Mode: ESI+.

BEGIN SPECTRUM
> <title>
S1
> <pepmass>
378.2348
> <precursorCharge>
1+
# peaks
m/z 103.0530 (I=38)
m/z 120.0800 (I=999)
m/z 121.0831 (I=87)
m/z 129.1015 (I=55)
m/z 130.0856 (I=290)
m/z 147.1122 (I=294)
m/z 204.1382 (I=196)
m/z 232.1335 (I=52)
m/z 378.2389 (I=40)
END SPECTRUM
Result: Ion C20H32N3O4+, likely [M+H]+ of C20H31N3O4; structure open. (p = 1.00). tR 5.3 min.
Assigned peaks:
  378.2389: precursor
  232.1335: C14H18NO2+
  204.1382: C13H18NO+
  147.1122: C6H15N2O2+
  130.0856: C6H12NO2+
  129.1015: C6H13N2O+
Chance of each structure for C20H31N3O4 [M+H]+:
  CCCCC(=O)NC(Cc1ccccc1)C(=O)NC(CCCCN)C(=O)O (in silico), p=0.09
  CC(C)CC(=O)NC(Cc1ccccc1)C(=O)NC(CCCCN)C(=O)O (in silico), p=0.07
  not listed, p=0.84

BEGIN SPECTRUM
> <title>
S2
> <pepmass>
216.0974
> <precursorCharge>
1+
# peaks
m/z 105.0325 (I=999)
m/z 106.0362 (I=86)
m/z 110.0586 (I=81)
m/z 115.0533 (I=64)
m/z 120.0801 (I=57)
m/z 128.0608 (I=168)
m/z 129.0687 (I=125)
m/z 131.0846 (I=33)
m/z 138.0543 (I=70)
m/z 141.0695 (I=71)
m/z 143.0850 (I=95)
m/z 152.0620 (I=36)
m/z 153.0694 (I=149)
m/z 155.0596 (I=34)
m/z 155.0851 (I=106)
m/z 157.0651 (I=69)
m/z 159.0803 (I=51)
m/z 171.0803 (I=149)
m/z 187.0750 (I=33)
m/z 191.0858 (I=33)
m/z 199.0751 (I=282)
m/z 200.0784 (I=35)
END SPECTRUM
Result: Ion formula C13H14NO2+; adduct and structure open. (p = 0.99). tR 5.4 min.
Assigned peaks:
  199.0751: C13H11O2+
  171.0803: C12H11O+
  159.0803: C11H11O+
  157.0651: C11H9O+
  155.0851: C12H11+
  153.0694: C12H9+
  143.0850: C11H11+
  141.0695: C11H9+
  138.0543: C7H8NO2+
  129.0687: C10H9+
  115.0533: C9H7+
  110.0586: C6H8NO+
  105.0325: C7H5O+

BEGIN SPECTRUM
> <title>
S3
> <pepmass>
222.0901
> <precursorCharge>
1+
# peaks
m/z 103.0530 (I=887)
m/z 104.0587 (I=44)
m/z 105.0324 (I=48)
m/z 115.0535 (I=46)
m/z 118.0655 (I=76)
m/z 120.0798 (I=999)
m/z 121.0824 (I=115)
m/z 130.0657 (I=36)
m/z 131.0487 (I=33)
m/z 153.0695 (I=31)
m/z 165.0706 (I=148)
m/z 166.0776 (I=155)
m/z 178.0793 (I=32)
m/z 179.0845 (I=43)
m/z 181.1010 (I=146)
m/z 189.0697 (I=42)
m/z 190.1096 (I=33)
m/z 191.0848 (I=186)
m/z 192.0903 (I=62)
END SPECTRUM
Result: Best formula C15H11NO as [M+H]+; not identified further. tR 5.4 min.
Assigned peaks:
  179.0845: C14H11+
  165.0706: C13H9+
  118.0655: C8H8N+
  115.0535: C9H7+
  105.0324: C7H5O+
  103.0530: C8H7+

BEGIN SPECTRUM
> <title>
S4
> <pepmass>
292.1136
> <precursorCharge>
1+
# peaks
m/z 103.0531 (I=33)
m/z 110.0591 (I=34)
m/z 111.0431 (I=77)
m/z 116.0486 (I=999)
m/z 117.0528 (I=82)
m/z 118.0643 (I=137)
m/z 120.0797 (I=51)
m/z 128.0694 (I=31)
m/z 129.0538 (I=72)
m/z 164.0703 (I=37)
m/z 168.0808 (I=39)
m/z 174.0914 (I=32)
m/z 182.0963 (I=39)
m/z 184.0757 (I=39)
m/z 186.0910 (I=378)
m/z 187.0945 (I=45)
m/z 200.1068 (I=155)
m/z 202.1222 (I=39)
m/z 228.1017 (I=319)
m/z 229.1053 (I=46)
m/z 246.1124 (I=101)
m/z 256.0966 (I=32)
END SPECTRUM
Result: Ion C15H18NO5+, likely [M+H]+ of C15H17NO5; structure open. (p = 0.91). tR 5.5 min.
Assigned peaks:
  246.1124: C14H16NO3+
  228.1017: C14H14NO2+
  200.1068: C13H14NO+
  186.0910: C12H12NO+
  129.0538: C6H9O3+
  118.0643: C8H8N+
  116.0486: C8H6N+
  111.0431: C6H7O2+

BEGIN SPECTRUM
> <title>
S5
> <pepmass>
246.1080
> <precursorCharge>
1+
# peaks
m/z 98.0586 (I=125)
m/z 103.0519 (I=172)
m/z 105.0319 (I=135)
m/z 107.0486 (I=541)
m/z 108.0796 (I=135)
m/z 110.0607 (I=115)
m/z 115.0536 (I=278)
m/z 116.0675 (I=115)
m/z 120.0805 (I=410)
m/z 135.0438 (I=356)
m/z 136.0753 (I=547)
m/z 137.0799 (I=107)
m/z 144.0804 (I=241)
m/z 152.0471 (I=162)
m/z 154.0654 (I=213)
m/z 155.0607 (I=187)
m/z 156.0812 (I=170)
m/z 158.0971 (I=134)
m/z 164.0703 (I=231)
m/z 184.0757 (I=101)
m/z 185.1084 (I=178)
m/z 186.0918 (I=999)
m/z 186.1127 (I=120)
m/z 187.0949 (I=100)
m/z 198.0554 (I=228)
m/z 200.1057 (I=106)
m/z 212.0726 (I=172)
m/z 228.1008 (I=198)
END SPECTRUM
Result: Ion formula C12H17NNaO3+; adduct and structure open. (p = 0.94). tR 5.5 min.
Assigned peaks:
  228.1008: C12H15NNaO2+
  200.1057: C11H15NNaO+
  186.1127: C9H16NO3+
  186.0918: C12H12NO+
  164.0703: C9H10NO2+
  158.0971: C11H12N+
  156.0812: C11H10N+
  154.0654: C11H8N+
  144.0804: C10H10N+
  136.0753: C8H10NO+
  135.0438: C8H7O2+
  115.0536: C9H7+
  110.0607: C6H8NO+
  107.0486: C7H7O+

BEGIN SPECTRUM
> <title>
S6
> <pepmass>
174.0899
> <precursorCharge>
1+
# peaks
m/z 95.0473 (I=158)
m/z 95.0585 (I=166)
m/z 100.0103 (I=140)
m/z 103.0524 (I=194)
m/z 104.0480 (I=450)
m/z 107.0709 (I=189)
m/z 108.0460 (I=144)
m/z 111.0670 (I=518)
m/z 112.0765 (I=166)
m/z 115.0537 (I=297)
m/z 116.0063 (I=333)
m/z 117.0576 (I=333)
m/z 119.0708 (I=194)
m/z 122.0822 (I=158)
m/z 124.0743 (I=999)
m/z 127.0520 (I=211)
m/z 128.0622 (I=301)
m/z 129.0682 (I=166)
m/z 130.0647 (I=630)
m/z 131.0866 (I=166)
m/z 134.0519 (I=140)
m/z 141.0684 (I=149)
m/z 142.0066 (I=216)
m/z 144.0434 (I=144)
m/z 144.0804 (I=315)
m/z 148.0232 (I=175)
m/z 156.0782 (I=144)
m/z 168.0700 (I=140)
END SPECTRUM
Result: Ion C11H12NO+, likely [M+H]+ of C11H11NO; structure open. (p = 0.85). tR 5.8 min.
Assigned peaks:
  156.0782: C11H10N+
  144.0804: C10H10N+
  144.0434: C9H6NO+
  131.0866: C10H11+
  130.0647: C9H8N+
  129.0682: C10H9+
  127.0520: C10H7+
  124.0743: C7H10NO+
  115.0537: C9H7+
  104.0480: C7H6N+
  103.0524: C8H7+
  95.0473: C6H7O+
Chance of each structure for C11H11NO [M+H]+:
  Pyroquilon, O=C1CCc2cccc3c2N1CC3, p=0.46
  not listed, p=0.54

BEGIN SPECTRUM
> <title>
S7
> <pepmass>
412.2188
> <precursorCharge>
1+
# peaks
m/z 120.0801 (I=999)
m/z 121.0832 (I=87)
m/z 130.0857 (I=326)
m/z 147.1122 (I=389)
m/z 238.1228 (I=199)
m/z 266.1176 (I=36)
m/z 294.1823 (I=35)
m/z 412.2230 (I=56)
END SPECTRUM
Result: Ion C23H30N3O4+, likely [M+H]+ of C23H29N3O4; structure open. (p = 0.94). tR 5.9 min.
Assigned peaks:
  412.2230: precursor
  238.1228: C16H16NO+
  147.1122: C6H15N2O2+
  130.0857: C6H12NO2+

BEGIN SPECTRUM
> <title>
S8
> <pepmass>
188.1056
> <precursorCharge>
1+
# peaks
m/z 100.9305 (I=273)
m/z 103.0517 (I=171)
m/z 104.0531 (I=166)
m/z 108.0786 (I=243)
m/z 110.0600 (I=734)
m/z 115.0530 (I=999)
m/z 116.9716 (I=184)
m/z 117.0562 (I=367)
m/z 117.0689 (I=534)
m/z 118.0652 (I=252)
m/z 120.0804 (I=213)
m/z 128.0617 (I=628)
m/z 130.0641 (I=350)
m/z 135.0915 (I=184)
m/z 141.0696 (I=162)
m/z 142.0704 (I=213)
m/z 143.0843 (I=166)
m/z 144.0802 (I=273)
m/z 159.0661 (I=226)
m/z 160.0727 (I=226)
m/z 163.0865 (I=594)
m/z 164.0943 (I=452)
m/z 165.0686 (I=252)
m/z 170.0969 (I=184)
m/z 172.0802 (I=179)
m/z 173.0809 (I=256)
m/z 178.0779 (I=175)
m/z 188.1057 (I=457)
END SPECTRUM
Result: Ion formula C12H14NO+; adduct and structure open. (p = 0.94). tR 6.3 min.
Assigned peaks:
  188.1057: precursor
  170.0969: C12H12N+
  144.0802: C10H10N+
  143.0843: C11H11+
  141.0696: C11H9+
  130.0641: C9H8N+
  118.0652: C8H8N+
  117.0689: C9H9+
  115.0530: C9H7+
  110.0600: C6H8NO+
  108.0786: C7H10N+
  103.0517: C8H7+

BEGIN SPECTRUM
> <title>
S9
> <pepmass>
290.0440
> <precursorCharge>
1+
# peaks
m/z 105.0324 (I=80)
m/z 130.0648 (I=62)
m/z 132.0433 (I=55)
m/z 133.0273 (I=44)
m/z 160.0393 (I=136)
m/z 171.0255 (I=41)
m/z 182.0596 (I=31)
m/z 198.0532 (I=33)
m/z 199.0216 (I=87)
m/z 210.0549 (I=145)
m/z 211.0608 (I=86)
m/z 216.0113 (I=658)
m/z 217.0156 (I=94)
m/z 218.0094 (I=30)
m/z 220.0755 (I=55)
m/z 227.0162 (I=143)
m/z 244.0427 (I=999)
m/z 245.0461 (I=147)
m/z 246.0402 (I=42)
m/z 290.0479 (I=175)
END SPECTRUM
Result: Ion C14H12NO4S+, likely [M+H]+ of C14H11NO4S; structure open. (p = 0.98). tR 6.9 min.
Assigned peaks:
  290.0479: precursor
  244.0427: C13H10NO2S+
  227.0162: C13H7O2S+
  216.0113: C11H6NO2S+
  199.0216: C12H7OS+
  171.0255: C11H7S+
  160.0393: C9H6NO2+
  133.0273: C8H5O2+
  132.0433: C8H6NO+
  130.0648: C9H8N+
  105.0324: C7H5O+
Chance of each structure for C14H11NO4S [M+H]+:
  O=C1C2=C(SCCC(C(=O)O)N2)C(=O)c2ccccc21 (in silico), p=0.20
  not listed, p=0.80

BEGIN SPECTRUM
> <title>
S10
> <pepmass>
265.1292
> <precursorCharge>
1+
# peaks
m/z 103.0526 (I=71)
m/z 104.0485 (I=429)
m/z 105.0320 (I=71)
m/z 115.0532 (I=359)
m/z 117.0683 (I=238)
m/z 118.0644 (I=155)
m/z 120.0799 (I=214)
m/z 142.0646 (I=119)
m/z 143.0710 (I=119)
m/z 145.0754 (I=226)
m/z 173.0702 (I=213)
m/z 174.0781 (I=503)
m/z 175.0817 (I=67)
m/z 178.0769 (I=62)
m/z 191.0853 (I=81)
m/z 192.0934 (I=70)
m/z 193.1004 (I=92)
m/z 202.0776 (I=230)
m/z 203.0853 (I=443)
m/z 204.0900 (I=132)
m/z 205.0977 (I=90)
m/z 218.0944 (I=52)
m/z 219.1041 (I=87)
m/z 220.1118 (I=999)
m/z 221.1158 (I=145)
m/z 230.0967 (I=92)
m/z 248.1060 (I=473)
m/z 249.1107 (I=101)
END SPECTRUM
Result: Ion C17H17N2O+, likely [M+H]+ of C17H16N2O; structure open. (p = 0.97). tR 7.7 min.
Assigned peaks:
  248.1060: C17H14NO+
  230.0967: C17H12N+
  220.1118: C16H14N+
  218.0944: C16H12N+
  205.0977: C16H13+
  203.0853: C16H11+
  193.1004: C15H13+
  191.0853: C15H11+
  173.0702: C10H9N2O+
  145.0754: C9H9N2+
  142.0646: C10H8N+
  118.0644: C8H8N+
  117.0683: C9H9+
  115.0532: C9H7+
  105.0320: C7H5O+
  104.0485: C7H6N+
  103.0526: C8H7+

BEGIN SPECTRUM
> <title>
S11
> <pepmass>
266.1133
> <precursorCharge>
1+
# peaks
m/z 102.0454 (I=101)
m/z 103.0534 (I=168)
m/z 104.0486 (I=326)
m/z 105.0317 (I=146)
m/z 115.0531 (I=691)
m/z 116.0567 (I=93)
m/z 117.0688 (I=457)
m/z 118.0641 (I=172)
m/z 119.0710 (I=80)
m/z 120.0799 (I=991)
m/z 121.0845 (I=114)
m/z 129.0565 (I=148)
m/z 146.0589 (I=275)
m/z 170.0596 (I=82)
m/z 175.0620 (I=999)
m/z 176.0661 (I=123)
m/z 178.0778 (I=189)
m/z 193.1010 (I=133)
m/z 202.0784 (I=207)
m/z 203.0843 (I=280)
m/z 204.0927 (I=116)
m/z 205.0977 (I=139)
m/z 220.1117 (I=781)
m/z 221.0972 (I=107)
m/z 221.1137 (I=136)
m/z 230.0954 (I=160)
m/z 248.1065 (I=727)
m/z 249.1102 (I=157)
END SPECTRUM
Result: Ion C17H16NO2+, likely [M+H]+ of C17H15NO2; structure open. (p = 0.95). tR 7.9 min.
Assigned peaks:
  248.1065: C17H14NO+
  230.0954: C17H12N+
  221.0972: C16H13O+
  220.1117: C16H14N+
  205.0977: C16H13+
  203.0843: C16H11+
  193.1010: C15H13+
  170.0596: C11H8NO+
  146.0589: C9H8NO+
  118.0641: C8H8N+
  117.0688: C9H9+
  115.0531: C9H7+
  105.0317: C7H5O+
  104.0486: C7H6N+
  103.0534: C8H7+

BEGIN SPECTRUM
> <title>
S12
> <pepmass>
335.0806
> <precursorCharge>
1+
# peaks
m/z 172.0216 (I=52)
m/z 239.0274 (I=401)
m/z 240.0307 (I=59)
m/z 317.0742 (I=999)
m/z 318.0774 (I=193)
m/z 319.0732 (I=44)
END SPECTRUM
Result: Ion C19H15N2O2S+, likely [M+H]+ of C19H14N2O2S; structure open. (p = 0.95). tR 8.5 min.
Assigned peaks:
  317.0742: C19H13N2OS+
  239.0274: C13H7N2OS+
  172.0216: C10H6NS+

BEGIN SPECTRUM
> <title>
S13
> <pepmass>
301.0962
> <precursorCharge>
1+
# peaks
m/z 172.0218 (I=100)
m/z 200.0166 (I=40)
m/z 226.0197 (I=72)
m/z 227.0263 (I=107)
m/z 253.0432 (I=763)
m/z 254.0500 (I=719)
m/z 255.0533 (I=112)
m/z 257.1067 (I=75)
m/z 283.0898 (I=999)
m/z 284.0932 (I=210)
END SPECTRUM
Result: Ion C16H17N2O2S+, likely [M+H]+ of C16H16N2O2S; structure open. (p = 0.95). tR 8.6 min.
Assigned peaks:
  283.0898: C16H15N2OS+
  257.1067: C15H17N2S+
  253.0432: C14H9N2OS+
  227.0263: C12H7N2OS+
  172.0218: C10H6NS+

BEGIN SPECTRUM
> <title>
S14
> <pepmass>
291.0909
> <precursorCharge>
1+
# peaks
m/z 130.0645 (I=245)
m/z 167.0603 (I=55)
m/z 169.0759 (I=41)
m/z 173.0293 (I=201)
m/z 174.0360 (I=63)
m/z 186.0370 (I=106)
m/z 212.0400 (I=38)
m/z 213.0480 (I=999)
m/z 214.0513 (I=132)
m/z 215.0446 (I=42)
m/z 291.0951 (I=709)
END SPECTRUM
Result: Ion C18H15N2S+, likely [M+H]+ of C18H14N2S; structure open. (p = 0.99). tR 9.3 min.
Assigned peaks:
  291.0951: precursor
  213.0480: C12H9N2S+
  186.0370: C11H8NS+
  174.0360: C10H8NS+
  169.0759: C11H9N2+
  167.0603: C11H7N2+
  130.0645: C9H8N+
Chance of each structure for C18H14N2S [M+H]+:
  2-benzyl-4-(1H-indol-3-yl)-1,3-thiazole, c1ccc(Cc2nc(-c3c[nH]c4ccccc34)cs2)cc1, p=0.44
  not listed, p=0.56

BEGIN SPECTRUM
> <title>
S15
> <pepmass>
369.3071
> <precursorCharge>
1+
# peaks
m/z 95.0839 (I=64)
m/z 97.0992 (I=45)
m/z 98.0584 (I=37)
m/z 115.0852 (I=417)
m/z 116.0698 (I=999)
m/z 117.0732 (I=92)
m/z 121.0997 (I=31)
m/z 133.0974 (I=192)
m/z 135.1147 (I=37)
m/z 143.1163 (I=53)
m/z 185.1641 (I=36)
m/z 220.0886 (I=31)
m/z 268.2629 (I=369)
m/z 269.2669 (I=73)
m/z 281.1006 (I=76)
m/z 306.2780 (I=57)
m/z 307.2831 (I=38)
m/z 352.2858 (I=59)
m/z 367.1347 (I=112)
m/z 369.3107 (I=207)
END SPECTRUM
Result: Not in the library, but it fragments like FA 18:1 amide of ornithine offset by -28.0313 = -C2H4. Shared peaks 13, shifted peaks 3. So [M+H]+ of C21H40N2O3. The link is tentative. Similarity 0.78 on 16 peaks. tR 9.4 min.
Assigned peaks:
  369.3107: precursor
  352.2858: C21H38NO3+
  306.2780: C20H36NO+
  135.1147: C10H15+
  133.0974: C5H13N2O2+
  121.0997: C9H13+
  116.0698: C5H10NO2+
  115.0852: C5H11N2O+
  98.0584: C5H8NO+
  97.0992: C7H13+
  95.0839: C7H11+

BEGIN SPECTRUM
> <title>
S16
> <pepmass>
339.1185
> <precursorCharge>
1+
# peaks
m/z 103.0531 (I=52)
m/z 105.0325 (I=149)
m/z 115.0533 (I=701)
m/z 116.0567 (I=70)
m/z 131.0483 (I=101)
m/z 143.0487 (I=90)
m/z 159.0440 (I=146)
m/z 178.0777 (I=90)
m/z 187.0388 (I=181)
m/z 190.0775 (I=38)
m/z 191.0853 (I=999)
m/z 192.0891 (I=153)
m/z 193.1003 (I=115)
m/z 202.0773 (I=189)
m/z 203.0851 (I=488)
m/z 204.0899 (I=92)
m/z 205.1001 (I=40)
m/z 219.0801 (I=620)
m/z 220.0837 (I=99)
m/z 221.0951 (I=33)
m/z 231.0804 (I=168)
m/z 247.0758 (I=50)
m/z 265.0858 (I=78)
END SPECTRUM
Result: Ion C20H19O5+, likely [M+H]+ of C20H18O5; structure open. (p = 0.93). tR 9.4 min.
Assigned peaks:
  265.0858: C17H13O3+
  247.0758: C17H11O2+
  231.0804: C17H11O+
  219.0801: C16H11O+
  205.1001: C16H13+
  203.0851: C16H11+
  193.1003: C15H13+
  191.0853: C15H11+
  187.0388: C11H7O3+
  159.0440: C10H7O2+
  143.0487: C10H7O+
  131.0483: C9H7O+
  115.0533: C9H7+
  105.0325: C7H5O+
  103.0531: C8H7+

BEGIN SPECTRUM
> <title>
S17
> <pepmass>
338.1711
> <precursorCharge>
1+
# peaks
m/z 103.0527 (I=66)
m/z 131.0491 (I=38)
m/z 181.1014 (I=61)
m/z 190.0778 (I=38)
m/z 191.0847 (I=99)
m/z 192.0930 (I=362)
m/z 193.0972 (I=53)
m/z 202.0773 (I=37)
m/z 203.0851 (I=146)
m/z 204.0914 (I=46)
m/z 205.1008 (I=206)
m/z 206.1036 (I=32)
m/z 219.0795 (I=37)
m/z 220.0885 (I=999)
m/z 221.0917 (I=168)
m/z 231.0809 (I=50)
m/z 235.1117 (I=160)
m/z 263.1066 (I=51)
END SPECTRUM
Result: Level 4: C21H23NO3 | [M+H]+. tR 9.6 min.
Assigned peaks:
  263.1066: C18H15O2+
  235.1117: C17H15O+
  205.1008: C16H13+
  203.0851: C16H11+
  191.0847: C15H11+
  181.1014: C14H13+
  103.0527: C8H7+

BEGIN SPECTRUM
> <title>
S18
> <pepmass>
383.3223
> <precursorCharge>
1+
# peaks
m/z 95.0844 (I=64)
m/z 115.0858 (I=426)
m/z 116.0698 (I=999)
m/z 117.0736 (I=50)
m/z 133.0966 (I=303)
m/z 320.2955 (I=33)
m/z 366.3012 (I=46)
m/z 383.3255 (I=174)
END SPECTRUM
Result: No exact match. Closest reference: FA 20:1 amide of ornithine ([M+H]+ 425.3738), shifted by -42.0470 (-C3H6). (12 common, 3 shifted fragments) Ion C22H43N2O3+, neutral C22H42N2O3. Suggests C3H6 fewer (shorter chain). tR 9.9 min.
Assigned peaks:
  383.3255: precursor
  366.3012: C22H40NO3+
  320.2955: C21H38NO+
  133.0966: C5H13N2O2+
  116.0698: C5H10NO2+
  115.0858: C5H11N2O+
  95.0844: C7H11+

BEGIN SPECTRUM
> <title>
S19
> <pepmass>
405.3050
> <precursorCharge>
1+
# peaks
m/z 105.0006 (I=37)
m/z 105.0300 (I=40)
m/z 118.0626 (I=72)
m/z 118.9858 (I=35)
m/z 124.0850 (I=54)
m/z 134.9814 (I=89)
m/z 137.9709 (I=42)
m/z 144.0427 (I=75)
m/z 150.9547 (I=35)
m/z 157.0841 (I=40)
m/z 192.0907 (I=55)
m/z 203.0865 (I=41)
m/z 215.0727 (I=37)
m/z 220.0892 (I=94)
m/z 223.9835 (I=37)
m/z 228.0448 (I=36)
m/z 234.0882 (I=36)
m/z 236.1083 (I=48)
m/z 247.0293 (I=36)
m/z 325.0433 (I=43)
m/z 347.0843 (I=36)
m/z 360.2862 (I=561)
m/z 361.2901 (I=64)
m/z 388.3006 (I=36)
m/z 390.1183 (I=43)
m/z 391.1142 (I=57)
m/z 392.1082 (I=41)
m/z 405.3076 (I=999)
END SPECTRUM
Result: Ion C22H42N2NaO3+, likely [M+Na]+ of C22H42N2O3; structure open. This ion alone may not settle the call. (p = 0.92). tR 9.9 min.
Assigned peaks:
  405.3076: precursor
  360.2862: C21H39NNaO2+

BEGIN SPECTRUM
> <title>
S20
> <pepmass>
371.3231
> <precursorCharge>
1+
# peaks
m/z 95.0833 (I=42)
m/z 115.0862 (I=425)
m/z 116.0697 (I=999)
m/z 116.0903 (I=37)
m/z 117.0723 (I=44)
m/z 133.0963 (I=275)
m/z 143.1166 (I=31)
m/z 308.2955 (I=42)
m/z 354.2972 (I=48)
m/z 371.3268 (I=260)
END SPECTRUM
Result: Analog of Ornithine-C17:0 (CCCCCCCCCCCCCCCCC(=O)NC(CCCN)C(=O)O); mass difference -14.0157, -CH2. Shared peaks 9, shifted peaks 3. Formula C21H42N2O3, [M+H]+. Reads as one CH2 fewer (demethylated form or lower homolog). tR 10.1 min.
Assigned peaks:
  371.3268: precursor
  354.2972: C21H40NO3+
  308.2955: C20H38NO+
  133.0963: C5H13N2O2+
  116.0697: C5H10NO2+
  115.0862: C5H11N2O+
  95.0833: C7H11+

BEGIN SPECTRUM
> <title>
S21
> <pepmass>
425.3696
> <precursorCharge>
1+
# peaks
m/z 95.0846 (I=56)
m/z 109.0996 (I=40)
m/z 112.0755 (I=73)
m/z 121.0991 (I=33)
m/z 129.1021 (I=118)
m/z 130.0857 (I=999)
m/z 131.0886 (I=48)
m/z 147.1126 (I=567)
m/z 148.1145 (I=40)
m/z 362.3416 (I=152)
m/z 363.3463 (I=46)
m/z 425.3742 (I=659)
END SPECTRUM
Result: Ion C25H49N2O3+, likely [M+H]+ of C25H48N2O3; structure open. (p = 0.89). tR 11.0 min.
Assigned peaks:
  425.3742: precursor
  362.3416: C24H44NO+
  147.1126: C6H15N2O2+
  130.0857: C6H12NO2+
  129.1021: C6H13N2O+
  112.0755: C6H10NO+
  109.0996: C8H13+
  95.0846: C7H11+

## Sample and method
Source: Photorhabdus or Xenorhabdus
Instrument: impact
Study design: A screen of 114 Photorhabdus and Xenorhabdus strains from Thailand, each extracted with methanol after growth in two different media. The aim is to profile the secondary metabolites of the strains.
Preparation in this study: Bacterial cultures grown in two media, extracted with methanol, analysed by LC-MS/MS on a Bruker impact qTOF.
Extract: methanol
Method: Bruker impact qTOF LC-MS/MS
Material: bacterial culture extract
Title: PhotoXeno Thai screen
